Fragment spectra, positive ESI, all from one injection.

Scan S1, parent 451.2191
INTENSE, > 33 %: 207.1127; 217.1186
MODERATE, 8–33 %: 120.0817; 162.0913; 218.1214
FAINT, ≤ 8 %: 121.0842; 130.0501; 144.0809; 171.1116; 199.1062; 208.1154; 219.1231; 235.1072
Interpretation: The ion is C21H31N4O7+. Retention time: 169 s.
Annotated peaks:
  144.0809 C10H10N+
  162.0913 C10H12NO+
  207.1127 C11H15N2O2+
  217.1186 C9H17N2O4+

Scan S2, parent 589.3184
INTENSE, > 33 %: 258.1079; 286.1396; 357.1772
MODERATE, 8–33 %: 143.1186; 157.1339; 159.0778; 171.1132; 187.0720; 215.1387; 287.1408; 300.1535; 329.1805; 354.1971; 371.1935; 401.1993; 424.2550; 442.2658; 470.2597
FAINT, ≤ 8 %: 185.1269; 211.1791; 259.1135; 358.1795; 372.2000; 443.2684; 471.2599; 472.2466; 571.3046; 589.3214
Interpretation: Likely formula C25H44N6O10 ([M+H]+, ion C25H45N6O10+). Retention time: 162 s.
Annotated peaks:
  143.1186 C7H15N2O+
  157.1339 C8H17N2O+
  159.0778 C6H11N2O3+
  171.1132 C8H15N2O2+
  215.1387 C10H19N2O3+
  258.1079 C10H16N3O5+
  286.1396 C12H20N3O5+
  354.1971 C12H28N5O7+
  470.2597 C21H36N5O7+ loss of C4H9NO3
  571.3046 C25H43N6O9+ loss of H2O
  589.3214 C25H45N6O10+ (precursor)

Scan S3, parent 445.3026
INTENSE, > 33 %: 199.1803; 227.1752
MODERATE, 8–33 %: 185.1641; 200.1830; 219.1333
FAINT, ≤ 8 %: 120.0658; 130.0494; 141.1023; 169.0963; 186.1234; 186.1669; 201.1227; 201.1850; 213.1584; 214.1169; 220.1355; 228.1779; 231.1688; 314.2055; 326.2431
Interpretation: Likely formula C21H40N4O6 ([M+H]+, ion C21H41N4O6+). Retention time: 202 s.
Annotated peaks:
  185.1641 C10H21N2O+
  186.1234 C8H16N3O2+
  199.1803 C11H23N2O+
  201.1227 C9H17N2O3+
  213.1584 C11H21N2O2+
  219.1333 C9H19N2O4+
  227.1752 C12H23N2O2+

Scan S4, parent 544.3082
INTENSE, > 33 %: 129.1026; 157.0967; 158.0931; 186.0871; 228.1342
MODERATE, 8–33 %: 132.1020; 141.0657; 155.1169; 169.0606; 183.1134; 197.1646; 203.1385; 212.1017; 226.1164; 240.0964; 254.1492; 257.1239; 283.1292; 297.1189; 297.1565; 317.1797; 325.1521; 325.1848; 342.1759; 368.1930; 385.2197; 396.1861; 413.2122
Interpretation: Ion C23H42N7O8+; neutral C23H41N7O8, RDBE 7; structure open. Retention time: 195 s.
Annotated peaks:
  132.1020 C6H14NO2+
  141.0657 C6H9N2O2+
  155.1169 C8H15N2O+
  157.0967 C7H13N2O2+
  158.0931 C6H12N3O2+
  169.0606 C7H9N2O3+
  183.1134 C9H15N2O2+
  186.0871 C7H12N3O3+
  197.1646 C11H21N2O+
  203.1385 C9H19N2O3+
  228.1342 C10H18N3O3+
  254.1492 C12H20N3O3+
  325.1521 C14H21N4O5+

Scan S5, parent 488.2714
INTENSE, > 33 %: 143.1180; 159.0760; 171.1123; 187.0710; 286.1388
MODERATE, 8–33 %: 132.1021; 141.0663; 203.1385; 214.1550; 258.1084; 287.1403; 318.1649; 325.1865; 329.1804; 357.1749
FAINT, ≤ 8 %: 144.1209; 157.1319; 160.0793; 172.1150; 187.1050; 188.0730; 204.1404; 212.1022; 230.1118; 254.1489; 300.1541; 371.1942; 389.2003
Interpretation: Likely formula C21H37N5O8 ([M+H]+, ion C21H38N5O8+). Retention time: 168 s.
Annotated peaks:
  132.1021 C6H14NO2+
  141.0663 C6H9N2O2+
  143.1180 C7H15N2O+
  159.0760 C6H11N2O3+
  171.1123 C8H15N2O2+
  187.0710 C7H11N2O4+
  203.1385 C9H19N2O3+
  212.1022 C9H14N3O3+
  214.1550 C10H20N3O2+
  258.1084 C10H16N3O5+
  329.1804 C14H25N4O5+ loss of C7H13NO3
  357.1749 C15H25N4O6+ loss of C6H13NO2
  371.1942 C16H27N4O6+ loss of C5H11NO2
  389.2003 C16H29N4O7+ loss of C5H9NO
Candidates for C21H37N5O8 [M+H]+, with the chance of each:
  CC(C)CC(NC(=O)C(C)NC(=O)C(CC(=O)O)NC(=O)C(C)NC(=O)C(N)C(C)C)C(=O)O (in silico) 0.08
  CCC(C)C(NC(=O)C(C)NC(=O)C(CC(=O)O)NC(=O)C(C)NC(=O)C(N)C(C)C)C(=O)O (in silico) 0.03
  none of these 0.89

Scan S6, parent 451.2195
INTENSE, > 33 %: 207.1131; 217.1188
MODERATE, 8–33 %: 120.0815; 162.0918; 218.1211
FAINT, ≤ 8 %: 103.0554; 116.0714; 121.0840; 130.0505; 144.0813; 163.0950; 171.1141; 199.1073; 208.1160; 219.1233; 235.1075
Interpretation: The ion is C21H31N4O7+. Retention time: 171 s.
Annotated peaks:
  144.0813 C10H10N+
  162.0918 C10H12NO+
  207.1131 C11H15N2O2+
  217.1188 C9H17N2O4+

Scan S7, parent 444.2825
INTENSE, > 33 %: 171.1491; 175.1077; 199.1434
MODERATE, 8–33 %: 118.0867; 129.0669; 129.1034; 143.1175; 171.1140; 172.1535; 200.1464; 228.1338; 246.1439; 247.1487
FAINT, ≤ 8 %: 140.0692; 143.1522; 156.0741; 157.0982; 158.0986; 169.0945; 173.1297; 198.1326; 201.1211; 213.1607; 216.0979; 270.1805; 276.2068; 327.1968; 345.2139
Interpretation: Likely formula C20H37N5O6 ([M+H]+, ion C20H38N5O6+). Class: Polypeptides. Retention time: 151 s.
Annotated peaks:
  118.0867 C5H12NO2+
  129.0669 C5H9N2O2+
  143.1175 C7H15N2O+
  157.0982 C7H13N2O2+
  171.1140 C8H15N2O2+
  171.1491 C9H19N2O+
  173.1297 C8H17N2O2+
  175.1077 C7H15N2O3+
  199.1434 C10H19N2O2+
  213.1607 C11H21N2O2+
  216.0979 C8H14N3O4+
  228.1338 C10H18N3O3+
  246.1439 C10H20N3O4+ loss of C10H18N2O2
  270.1805 C13H24N3O3+ loss of C7H14N2O3
  276.2068 C16H26N3O+ loss of C4H12N2O5
  345.2139 C15H29N4O5+ loss of C5H9NO
Candidates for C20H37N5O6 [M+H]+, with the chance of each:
  CC(NC(=O)C(NC(=O)C(N)C(C)C)C(C)C)C(=O)NCC(=O)NC(C(=O)O)C(C)C (in silico) 0.19
  none of these 0.81

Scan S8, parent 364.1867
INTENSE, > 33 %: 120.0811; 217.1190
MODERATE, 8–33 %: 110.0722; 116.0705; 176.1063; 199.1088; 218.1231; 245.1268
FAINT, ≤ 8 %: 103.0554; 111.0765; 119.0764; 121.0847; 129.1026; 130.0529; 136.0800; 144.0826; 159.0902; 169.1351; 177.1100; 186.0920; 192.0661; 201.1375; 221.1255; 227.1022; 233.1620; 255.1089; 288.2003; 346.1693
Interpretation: Likely formula C18H25N3O5 ([M+H]+, ion C18H26N3O5+). Retention time: 152 s.
Annotated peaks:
  103.0554 C8H7+
  110.0722 C5H8N3+
  116.0705 C5H10NO2+
  144.0826 C10H10N+
  169.1351 C9H17N2O+ loss of C9H9NO4
  176.1063 C11H14NO+ loss of C7H12N2O4
  186.0920 C12H12NO+ loss of C6H14N2O4
  192.0661 C10H10NO3+ loss of C8H16N2O2
  199.1088 C9H15N2O3+ loss of C9H11NO2
  217.1190 C9H17N2O4+ loss of C9H9NO
  245.1268 C14H17N2O2+ loss of C4H9NO3
Candidates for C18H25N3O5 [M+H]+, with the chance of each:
  Phe-Pro-Thr, CC(O)C(NC(=O)C1CCCN1C(=O)C(N)Cc1ccccc1)C(=O)O 0.49
  Phe-Thr-Pro, CC(O)C(NC(=O)C(N)Cc1ccccc1)C(=O)N1CCCC1C(=O)O 0.03
  none of these 0.48

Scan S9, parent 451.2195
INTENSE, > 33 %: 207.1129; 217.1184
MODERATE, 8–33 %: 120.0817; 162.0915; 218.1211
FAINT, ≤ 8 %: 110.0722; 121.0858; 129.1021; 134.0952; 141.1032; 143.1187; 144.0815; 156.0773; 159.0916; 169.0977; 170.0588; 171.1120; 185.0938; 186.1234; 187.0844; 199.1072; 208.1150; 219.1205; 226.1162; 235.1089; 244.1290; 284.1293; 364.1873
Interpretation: The ion is C21H31N4O7+. Retention time: 164 s.
Annotated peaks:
  143.1187 C7H15N2O+
  144.0815 C10H10N+
  162.0915 C10H12NO+
  199.1072 C9H15N2O3+
  207.1129 C11H15N2O2+
  217.1184 C9H17N2O4+

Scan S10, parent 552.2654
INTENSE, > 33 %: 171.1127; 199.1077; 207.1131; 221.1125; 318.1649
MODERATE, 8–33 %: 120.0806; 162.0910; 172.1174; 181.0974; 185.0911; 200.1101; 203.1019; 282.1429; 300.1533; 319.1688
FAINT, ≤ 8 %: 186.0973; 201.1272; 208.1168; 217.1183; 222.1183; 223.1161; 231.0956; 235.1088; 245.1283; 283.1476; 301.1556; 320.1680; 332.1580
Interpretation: Likely formula C25H37N5O9 ([M+H]+, ion C25H38N5O9+). Retention time: 174 s.
Annotated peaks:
  162.0910 C10H12NO+
  171.1127 C8H15N2O2+
  181.0974 C9H13N2O2+
  185.0911 C8H13N2O3+
  186.0973 C6H12N5O2+
  199.1077 C9H15N2O3+
  203.1019 C8H15N2O4+
  207.1131 C11H15N2O2+
  217.1183 C9H17N2O4+
  221.1125 C8H17N2O5+
  235.1088 C12H15N2O3+
Candidates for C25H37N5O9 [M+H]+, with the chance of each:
  CC(O)C(NC(=O)C(NC(=O)C1CCCN1C(=O)C(Cc1ccccc1)NC(=O)C(N)CO)C(C)O)C(=O)O (in silico) 0.19
  none of these 0.81

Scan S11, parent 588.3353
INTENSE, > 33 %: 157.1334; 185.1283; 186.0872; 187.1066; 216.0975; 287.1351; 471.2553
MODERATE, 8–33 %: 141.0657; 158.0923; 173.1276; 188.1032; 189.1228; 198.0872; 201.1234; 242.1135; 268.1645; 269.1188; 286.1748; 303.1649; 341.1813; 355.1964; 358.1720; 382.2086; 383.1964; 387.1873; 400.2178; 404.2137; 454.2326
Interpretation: Likely formula C25H45N7O9 ([M+H]+, ion C25H46N7O9+). Retention time: 182 s.
Annotated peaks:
  141.0657 C6H9N2O2+
  157.1334 C8H17N2O+
  158.0923 C6H12N3O2+
  173.1276 C8H17N2O2+
  185.1283 C9H17N2O2+
  186.0872 C7H12N3O3+
  187.1066 C8H15N2O3+
  188.1032 C7H14N3O3+
  189.1228 C8H17N2O3+
  198.0872 C8H12N3O3+
  201.1234 C9H17N2O3+
  454.2326 C20H32N5O7+ loss of C5H14N2O2

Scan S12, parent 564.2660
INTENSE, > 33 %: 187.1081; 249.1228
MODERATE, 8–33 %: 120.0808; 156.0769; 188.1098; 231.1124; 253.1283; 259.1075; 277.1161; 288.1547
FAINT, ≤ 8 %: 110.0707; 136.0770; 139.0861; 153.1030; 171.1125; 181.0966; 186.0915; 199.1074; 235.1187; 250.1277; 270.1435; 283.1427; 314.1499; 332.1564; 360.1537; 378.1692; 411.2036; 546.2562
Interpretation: Likely formula C26H37N5O9 ([M+H]+, ion C26H38N5O9+). Retention time: 162 s.
Annotated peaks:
  136.0770 C8H10NO+
  153.1030 C8H13N2O+
  156.0769 C6H10N3O2+
  181.0966 C9H13N2O2+
  186.0915 C12H12NO+
  187.1081 C8H15N2O3+
  199.1074 C9H15N2O3+
  231.1124 C13H15N2O2+
  249.1228 C13H17N2O3+
  259.1075 C14H15N2O3+
Candidates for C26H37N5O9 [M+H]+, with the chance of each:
  CC(NC(=O)C1CCCN1C(=O)C(NC(=O)C(Cc1ccccc1)NC(=O)C(N)CCC(=O)O)C(C)O)C(=O)O (in silico) 0.20
  none of these 0.80

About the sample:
Species: Homo sapiens
MS platform: maXis
Study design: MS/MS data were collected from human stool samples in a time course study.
Method: maXis instrument, MS/MS
Material: stool
Dataset: Human Stool Study from Human Stool
